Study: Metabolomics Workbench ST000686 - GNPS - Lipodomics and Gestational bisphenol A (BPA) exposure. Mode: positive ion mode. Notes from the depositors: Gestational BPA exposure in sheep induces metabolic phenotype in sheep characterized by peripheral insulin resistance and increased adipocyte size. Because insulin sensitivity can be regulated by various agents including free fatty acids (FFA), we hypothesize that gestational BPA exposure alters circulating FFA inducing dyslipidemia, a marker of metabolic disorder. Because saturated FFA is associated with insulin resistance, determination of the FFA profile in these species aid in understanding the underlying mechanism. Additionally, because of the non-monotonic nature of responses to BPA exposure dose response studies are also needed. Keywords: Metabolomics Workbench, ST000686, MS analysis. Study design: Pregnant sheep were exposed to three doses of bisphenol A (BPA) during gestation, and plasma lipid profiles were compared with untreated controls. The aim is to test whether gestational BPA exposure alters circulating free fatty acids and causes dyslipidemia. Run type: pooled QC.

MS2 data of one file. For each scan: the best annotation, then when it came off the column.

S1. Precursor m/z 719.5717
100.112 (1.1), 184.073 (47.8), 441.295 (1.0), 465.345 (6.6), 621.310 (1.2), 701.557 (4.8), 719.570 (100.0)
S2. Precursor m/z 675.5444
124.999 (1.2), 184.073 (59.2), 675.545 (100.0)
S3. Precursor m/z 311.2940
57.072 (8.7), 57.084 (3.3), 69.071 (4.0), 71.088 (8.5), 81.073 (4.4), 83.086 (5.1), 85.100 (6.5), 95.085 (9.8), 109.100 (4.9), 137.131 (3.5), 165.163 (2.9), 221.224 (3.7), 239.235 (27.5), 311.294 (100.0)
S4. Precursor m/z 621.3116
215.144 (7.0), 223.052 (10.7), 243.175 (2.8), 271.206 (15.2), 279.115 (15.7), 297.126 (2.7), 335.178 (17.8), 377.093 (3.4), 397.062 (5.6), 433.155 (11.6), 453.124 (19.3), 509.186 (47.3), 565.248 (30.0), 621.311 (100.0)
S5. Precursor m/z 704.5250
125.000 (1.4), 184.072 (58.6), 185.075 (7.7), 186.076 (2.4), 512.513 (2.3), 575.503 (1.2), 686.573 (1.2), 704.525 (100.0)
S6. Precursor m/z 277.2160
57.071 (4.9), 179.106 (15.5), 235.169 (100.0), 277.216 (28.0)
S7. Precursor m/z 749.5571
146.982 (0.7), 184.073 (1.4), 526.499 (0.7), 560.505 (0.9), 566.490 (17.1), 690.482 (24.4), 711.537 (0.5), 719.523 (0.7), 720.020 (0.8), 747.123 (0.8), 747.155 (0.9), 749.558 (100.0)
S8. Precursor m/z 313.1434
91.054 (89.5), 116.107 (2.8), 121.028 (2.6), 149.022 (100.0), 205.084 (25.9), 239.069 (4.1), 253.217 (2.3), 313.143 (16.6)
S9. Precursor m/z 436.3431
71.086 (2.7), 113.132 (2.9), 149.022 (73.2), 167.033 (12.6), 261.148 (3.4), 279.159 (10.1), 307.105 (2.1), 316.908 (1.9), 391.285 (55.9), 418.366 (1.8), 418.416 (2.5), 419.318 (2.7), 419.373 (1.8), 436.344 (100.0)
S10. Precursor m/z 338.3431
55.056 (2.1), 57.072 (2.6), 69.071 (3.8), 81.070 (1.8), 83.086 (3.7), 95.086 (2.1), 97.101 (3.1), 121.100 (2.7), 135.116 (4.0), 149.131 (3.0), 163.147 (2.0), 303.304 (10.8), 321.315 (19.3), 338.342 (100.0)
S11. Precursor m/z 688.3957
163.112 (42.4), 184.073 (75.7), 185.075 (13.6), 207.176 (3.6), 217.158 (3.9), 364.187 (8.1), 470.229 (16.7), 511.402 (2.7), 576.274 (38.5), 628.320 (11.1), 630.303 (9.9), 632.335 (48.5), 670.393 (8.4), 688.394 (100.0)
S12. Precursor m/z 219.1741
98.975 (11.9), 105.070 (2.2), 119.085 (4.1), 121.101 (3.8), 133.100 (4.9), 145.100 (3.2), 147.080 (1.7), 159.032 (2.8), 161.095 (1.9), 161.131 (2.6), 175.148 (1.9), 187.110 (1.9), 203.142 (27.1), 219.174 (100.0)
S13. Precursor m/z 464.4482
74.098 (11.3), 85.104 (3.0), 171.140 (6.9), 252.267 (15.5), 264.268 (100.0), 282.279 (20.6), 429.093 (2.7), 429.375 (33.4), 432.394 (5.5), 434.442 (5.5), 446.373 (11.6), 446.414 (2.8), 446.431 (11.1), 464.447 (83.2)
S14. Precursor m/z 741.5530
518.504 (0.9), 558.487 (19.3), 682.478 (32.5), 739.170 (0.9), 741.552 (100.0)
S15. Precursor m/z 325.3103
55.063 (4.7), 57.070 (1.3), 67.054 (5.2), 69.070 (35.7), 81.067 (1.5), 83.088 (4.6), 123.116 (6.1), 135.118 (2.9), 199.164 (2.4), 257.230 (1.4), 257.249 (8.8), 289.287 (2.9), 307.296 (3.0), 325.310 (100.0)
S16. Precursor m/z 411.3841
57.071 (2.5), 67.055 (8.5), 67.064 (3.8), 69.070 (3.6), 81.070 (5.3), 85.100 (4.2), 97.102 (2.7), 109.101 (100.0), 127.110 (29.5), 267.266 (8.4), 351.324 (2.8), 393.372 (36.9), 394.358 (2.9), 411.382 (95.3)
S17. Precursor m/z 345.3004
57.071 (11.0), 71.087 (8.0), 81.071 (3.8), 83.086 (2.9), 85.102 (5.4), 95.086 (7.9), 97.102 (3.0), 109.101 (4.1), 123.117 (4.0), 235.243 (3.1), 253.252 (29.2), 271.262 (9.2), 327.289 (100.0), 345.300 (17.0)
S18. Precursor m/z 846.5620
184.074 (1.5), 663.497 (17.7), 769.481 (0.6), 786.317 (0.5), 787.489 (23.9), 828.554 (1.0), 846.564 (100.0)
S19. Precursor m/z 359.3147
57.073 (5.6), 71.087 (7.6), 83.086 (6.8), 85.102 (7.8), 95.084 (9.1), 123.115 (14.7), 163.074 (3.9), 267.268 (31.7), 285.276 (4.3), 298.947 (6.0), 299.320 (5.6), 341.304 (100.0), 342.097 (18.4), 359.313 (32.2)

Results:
S1 (719.5717): C39H80N2O7P+; most likely C39H79N2O7P as [M+H]+. No structure assigned. Retention time: 4.9 min.
Fragment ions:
184.073 C5H15NO4P+
465.345 C23H50N2O5P+
701.557 C39H78N2O6P+ (loss of H2O)
719.570 precursor
S2 (675.5444): C37H76N2O6P+; most likely C37H75N2O6P as [M+H]+. No structure assigned. Likely class: Sphingolipids. Retention time: 5.3 min.
Fragment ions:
184.073 C5H15NO4P+
675.545 precursor
S3 (311.2940): Ion formula C20H39O2+; adduct and structure open. Retention time: 4.0 min.
Fragment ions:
69.071 C5H9+
83.086 C6H11+
85.100 C6H13+
95.085 C7H11+
109.100 C8H13+
137.131 C10H17+ (loss of C10H22O2)
165.163 C12H21+ (loss of C8H18O2)
239.235 C16H31O+ (loss of C4H8O)
311.294 precursor
S4 (621.3116): C33H51O7P2+; most likely C33H50O7P2 as [M+H]+. No structure assigned. Likely class: Benzene and substituted derivatives. Retention time: 4.8 min.
Ranked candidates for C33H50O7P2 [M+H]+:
CC(C)(C)c1ccc(OP2OCC3(CO2)COP(=O)(Oc2ccc(C(C)(C)C)cc2C(C)(C)C)OC3)c(C(C)(C)C)c1 (0.30)
CC(C)(C)c1ccc(OP2(=O)OCC3(CO2)COP(=O)(c2ccc(C(C)(C)C)cc2C(C)(C)C)OC3)c(C(C)(C)C)c1 (in silico) (0.04)
other (0.66)
Fragment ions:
215.144 C15H19O+
243.175 C17H23O+
271.206 C19H27O+
377.093 C15H23O7P2+
397.062 C17H19O7P2+
433.155 C19H31O7P2+ (loss of C14H20)
453.124 C21H27O7P2+ (loss of C12H24)
509.186 C25H35O7P2+ (loss of C8H16)
565.248 C29H43O7P2+ (loss of C4H8)
621.311 precursor
S5 (704.5250): Level 3: PC 30:1 | C38H74NO8P | [M+H]+. Only the total of carbons and double bonds is known. Retention time: 5.7 min.
Fragment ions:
184.072 C5H15NO4P+
704.525 precursor
S6 (277.2160): C18H29O2+; most likely C18H28O2 as [M+H]+. No structure assigned. Retention time: 5.3 min.
Fragment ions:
57.071 C4H9+
179.106 C11H15O2+ (loss of C7H14)
235.169 C15H23O2+ (loss of C3H6)
277.216 precursor
S7 (749.5571): C41H79N2NaO6P+; most likely C41H79N2O6P as [M+Na]+. No structure assigned. Likely class: Sphingolipids. Retention time: 5.7 min.
Fragment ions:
690.482 C38H70NNaO6P+ (loss of C3H9N)
749.558 precursor
S8 (313.1434): Ion formula C19H21O4+; adduct and structure open. Likely class: Benzene and substituted derivatives. Retention time: 4.0 min.
Fragment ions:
91.054 C7H7+
149.022 C8H5O3+ (loss of C11H16O)
205.084 C12H13O3+ (loss of C7H8O)
239.069 C15H11O3+ (loss of C4H10O)
313.143 precursor
S9 (436.3431): C26H46NO4+; most likely C26H42O4 as [M+NH4]+. No structure assigned. Likely class: Benzene and substituted derivatives. Retention time: 4.0 min.
Fragment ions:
149.022 C8H5O3+
167.033 C8H7O4+
279.159 C16H23O4+ (loss of C10H23N)
391.285 C24H39O4+ (loss of C2H7N)
436.344 precursor
S10 (338.3431): [M+H]+ of FA 22:1 amide, C22H43NO; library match, given at the level the spectrum supports. The chain is known only by its carbons and double bonds. Belongs to fatty acid amide. Retention time: 4.5 min.
Fragment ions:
69.071 C5H9+
81.070 C6H9+
83.086 C6H11+
95.086 C7H11+
97.101 C7H13+
121.100 C9H13+
135.116 C10H15+
149.131 C11H17+ (loss of C11H27NO)
163.147 C12H19+ (loss of C10H25NO)
303.304 C22H39+ (loss of H2O + NH3)
321.315 C22H41O+ (loss of NH3)
338.342 precursor
S11 (688.3957): Level 3: PC 30:9 | C38H58NO8P | [M+H]+. Retention time: 5.2 min.
Fragment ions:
163.112 C11H15O+
184.073 C5H15NO4P+
217.158 C15H21O+
364.187 C16H31NO6P+
470.229 C23H37NO7P+
576.274 C30H43NO8P+ (loss of C8H16)
632.335 C34H51NO8P+ (loss of C4H8)
688.394 precursor
S12 (219.1741): Ion formula C15H23O+; adduct and structure open. Retention time: 5.3 min.
Ranked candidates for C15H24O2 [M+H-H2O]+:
3,5-Di-tert-butyl-4-hydroxybenzyl alcohol, CC(C)(C)c1cc(CO)cc(C(C)(C)C)c1O (0.30)
other (0.70)
Fragment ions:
105.070 C8H9+ (loss of C7H14O)
119.085 C9H11+ (loss of C6H12O)
121.101 C9H13+ (loss of C6H10O)
133.100 C10H13+ (loss of C5H10O)
145.100 C11H13+ (loss of C4H10O)
147.080 C10H11O+ (loss of C5H12)
161.095 C11H13O+ (loss of C4H10)
161.131 C12H17+ (loss of C3H6O)
175.148 C13H19+ (loss of C2H4O)
203.142 C14H19O+ (loss of CH4)
219.174 precursor
S13 (464.4482): [M+H-H2O]+ of Cer 18:1;O2/12:0, C30H59NO3 (rule-based lipid annotation). Double-bond positions are not determined. Retention time: 5.6 min.
Fragment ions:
252.267 C17H34N+
264.268 C18H34N+
282.279 C18H36NO+ (loss of C12H22O)
446.431 C30H56NO+ (loss of H2O)
464.447 precursor
S14 (741.5530): C39H79N2NaO7P+; most likely C39H79N2O7P as [M+Na]+. No structure assigned. Likely class: Sphingolipids. Retention time: 5.7 min.
Fragment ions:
682.478 C36H70NNaO7P+ (loss of C3H9N)
741.552 precursor
S15 (325.3103): Ion formula C21H41O2+; adduct and structure open. Retention time: 4.2 min.
Ranked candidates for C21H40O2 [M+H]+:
5-methyl-5-(4,8,12-trimethyltridecyl)oxolan-2-one, CC(C)CCCC(C)CCCC(C)CCCC1(C)CCC(=O)O1 (0.08)
other (0.92)
Fragment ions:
67.054 C5H7+
69.070 C5H9+
123.116 C9H15+
135.118 C10H15+ (loss of C11H26O2)
257.249 C16H33O2+ (loss of C5H8)
289.287 C21H37+ (loss of 2 H2O)
325.310 precursor
S16 (411.3841): Ion formula C26H51O3+; adduct and structure open. Likely class: Fatty Acyls. Retention time: 4.6 min.
Fragment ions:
67.055 C5H7+
81.070 C6H9+
85.100 C6H13+
109.101 C8H13+
127.110 C8H15O+
267.266 C18H35O+ (loss of C8H16O2)
393.372 C26H49O2+ (loss of H2O)
411.382 precursor
S17 (345.3004): Ion formula C20H41O4+; adduct and structure open. Likely class: Glycerolipids. Retention time: 3.1 min.
Fragment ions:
85.102 C6H13+
95.086 C7H11+
109.101 C8H13+
253.252 C17H33O+ (loss of C3H8O3)
271.262 C17H35O2+ (loss of C3H6O2)
327.289 C20H39O3+ (loss of H2O)
345.300 precursor
S18 (846.5620): Lipid PC 38:5;O (C46H82NO9P, [M+Na]+); chains and positions are not fixed. Retention time: 4.7 min.
Fragment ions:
787.489 C43H73NaO9P+ (loss of C3H9N)
828.554 C46H80NNaO8P+ (loss of H2O)
846.564 precursor
S19 (359.3147): Tentative: MG 18:0 (C21H42O4, [M+H]+). The spectrum gives chain length, not branching or attachment site. Class: monoacylglycerol. Retention time: 3.7 min.
Fragment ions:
71.087 C5H11+
83.086 C6H11+
85.102 C6H13+
267.268 C18H35O+ (loss of C3H8O3)
285.276 C18H37O2+ (loss of C3H6O2)
341.304 C21H41O3+ (loss of H2O)
359.313 precursor
